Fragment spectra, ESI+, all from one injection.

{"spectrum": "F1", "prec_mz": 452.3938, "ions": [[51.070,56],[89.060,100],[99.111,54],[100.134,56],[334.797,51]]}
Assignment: Not annotated. Eluted at 145 s. CE 50.

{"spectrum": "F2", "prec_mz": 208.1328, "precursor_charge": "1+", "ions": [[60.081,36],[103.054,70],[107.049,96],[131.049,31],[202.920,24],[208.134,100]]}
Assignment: Ion formula C12H18NO2+; adduct and structure open. Eluted at 146 s. CE 50.
Fragment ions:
- 60.081 = C3H10N+ (loss of C9H8O2)
- 103.054 = C8H7+ (loss of C4H11NO2)
- 107.049 = C7H7O+ (loss of C5H11NO)
- 131.049 = C9H7O+ (loss of C3H11NO)
- 208.134 = C12H18NO2+ precursor

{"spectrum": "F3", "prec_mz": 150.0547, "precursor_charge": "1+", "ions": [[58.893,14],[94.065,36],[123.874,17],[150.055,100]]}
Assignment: Ion formula C8H8NO2+; adduct and structure open. Eluted at 146 s. CE 50.
Fragment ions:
- 94.065 = C6H8N+ (loss of C2O2)
- 150.055 = C8H8NO2+ precursor
Candidates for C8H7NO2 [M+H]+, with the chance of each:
- 1,3-bis(ethenyl)pyrrole-2,5-dione, C=CC1=CC(=O)N(C=C)C1=O 10%
- 1H-azonine-2,3-dione, O=C1C=CC=CC=CNC1=O 6%
- 6-aminobicyclo[5.1.0]octa-1(7),5-diene-3,4-dione, NC1=CC(=O)C(=O)CC2=C1C2 4%
- none of these 80%

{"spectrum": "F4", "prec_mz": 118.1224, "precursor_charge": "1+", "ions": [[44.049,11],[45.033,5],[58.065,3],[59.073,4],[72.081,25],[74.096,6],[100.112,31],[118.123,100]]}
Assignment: Neutral formula C6H15NO ([M+H]+); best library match N,N-Diethylethanolamine, SMILES CCN(CC)CCO. Isomers are not excluded. (Organic nitrogen compounds > Organonitrogen compounds). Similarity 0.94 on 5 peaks. Eluted at 146 s. CE 50.
Fragment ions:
- 44.049 = C2H6N+ (loss of C4H10O)
- 45.033 = C2H5O+ (loss of C4H11N)
- 72.081 = C4H10N+ (loss of C2H6O)
- 74.096 = C4H12N+ (loss of C2H4O)
- 100.112 = C6H14N+ (loss of H2O)
- 118.123 = C6H16NO+ precursor

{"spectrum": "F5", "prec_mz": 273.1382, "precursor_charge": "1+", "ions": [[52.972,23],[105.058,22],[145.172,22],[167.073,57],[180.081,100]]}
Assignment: No confident match or formula. Eluted at 146 s. CE 50.

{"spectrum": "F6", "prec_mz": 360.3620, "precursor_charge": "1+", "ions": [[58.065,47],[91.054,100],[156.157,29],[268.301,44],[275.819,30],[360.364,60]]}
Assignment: Ion formula C25H46N+; adduct and structure open. Eluted at 145 s. CE 50.
Fragment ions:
- 58.065 = C3H8N+
- 91.054 = C7H7+
- 360.364 = C25H46N+ precursor

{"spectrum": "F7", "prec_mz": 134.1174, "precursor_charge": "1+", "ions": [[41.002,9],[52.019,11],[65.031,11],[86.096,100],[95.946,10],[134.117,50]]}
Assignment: Ion formula C6H16NO2+; adduct and structure open. Eluted at 147 s. CE 50.
Fragment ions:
- 41.002 = C2HO+ (loss of C4H15NO)
- 86.096 = C5H12N+ (loss of CH4O2)
- 134.117 = C6H16NO2+ precursor

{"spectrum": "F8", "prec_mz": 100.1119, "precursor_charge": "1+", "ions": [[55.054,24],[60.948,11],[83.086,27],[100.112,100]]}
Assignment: Ion formula C6H14N+; adduct and structure open. Eluted at 145 s. CE 50.
Fragment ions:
- 55.054 = C4H7+ (loss of C2H7N)
- 83.086 = C6H11+ (loss of NH3)
- 100.112 = C6H14N+ precursor

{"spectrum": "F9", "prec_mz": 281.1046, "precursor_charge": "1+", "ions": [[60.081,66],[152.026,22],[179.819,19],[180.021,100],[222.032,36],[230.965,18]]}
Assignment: Ion formula C14H18ClN2O2+; adduct and structure open. Eluted at 144 s. CE 50.
Fragment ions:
- 60.081 = C3H10N+
- 152.026 = C8H7ClN+ (loss of C6H11NO2)
- 180.021 = C9H7ClNO+ (loss of C5H11NO)
- 222.032 = C11H9ClNO2+ (loss of C3H9N)

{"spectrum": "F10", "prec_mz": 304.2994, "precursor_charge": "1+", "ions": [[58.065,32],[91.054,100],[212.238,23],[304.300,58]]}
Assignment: Ion formula C21H38N+; adduct and structure open. Class: Benzene and substituted derivatives. Eluted at 147 s. CE 50.
Fragment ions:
- 58.065 = C3H8N+
- 91.054 = C7H7+
- 212.238 = C14H30N+ (loss of C7H8)
- 304.300 = C21H38N+ precursor

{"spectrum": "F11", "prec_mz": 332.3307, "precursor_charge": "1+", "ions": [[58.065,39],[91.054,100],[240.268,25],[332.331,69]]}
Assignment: [M]+ of C23H42N: Benzyl-dimethyl-tetradecylammonium, CCCCCCCCCCCCCC[N+](C)(C)Cc1ccccc1, or an isomer much like it. Class: Benzene and substituted derivatives. Eluted at 145 s. CE 50.
Fragment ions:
- 58.065 = C3H8N+
- 91.054 = C7H7+
- 240.268 = C16H34N+ (loss of C7H8)
- 332.331 = C23H42N+ precursor
Candidates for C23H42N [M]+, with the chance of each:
- Benzyl-dimethyl-tetradecylammonium, CCCCCCCCCCCCCC[N+](C)(C)Cc1ccccc1 97%
- none of these 3%

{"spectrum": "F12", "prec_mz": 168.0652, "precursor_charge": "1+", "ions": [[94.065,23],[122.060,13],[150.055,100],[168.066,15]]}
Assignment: Likely formula C8H9NO3 ([M+H]+, ion C8H10NO3+). Class: Pyridines and derivatives. Eluted at 144 s. CE 50.
Fragment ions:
- 94.065 = C6H8N+ (loss of C2H2O3)
- 122.060 = C7H8NO+ (loss of CH2O2)
- 150.055 = C8H8NO2+ (loss of H2O)
- 168.066 = C8H10NO3+ precursor
Candidates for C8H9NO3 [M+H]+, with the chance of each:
- Pyridoxal, Cc1ncc(CO)c(C=O)c1O 15%
- none of these 85%

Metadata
Organism or sample type: Homo sapiens (uninfected)
Instrument: Thermo Orbitrap Exploris 240
Time: 8 h
Health: uninfected
Material: red blood cells
Treatment: vehicle (DMSO)
Sample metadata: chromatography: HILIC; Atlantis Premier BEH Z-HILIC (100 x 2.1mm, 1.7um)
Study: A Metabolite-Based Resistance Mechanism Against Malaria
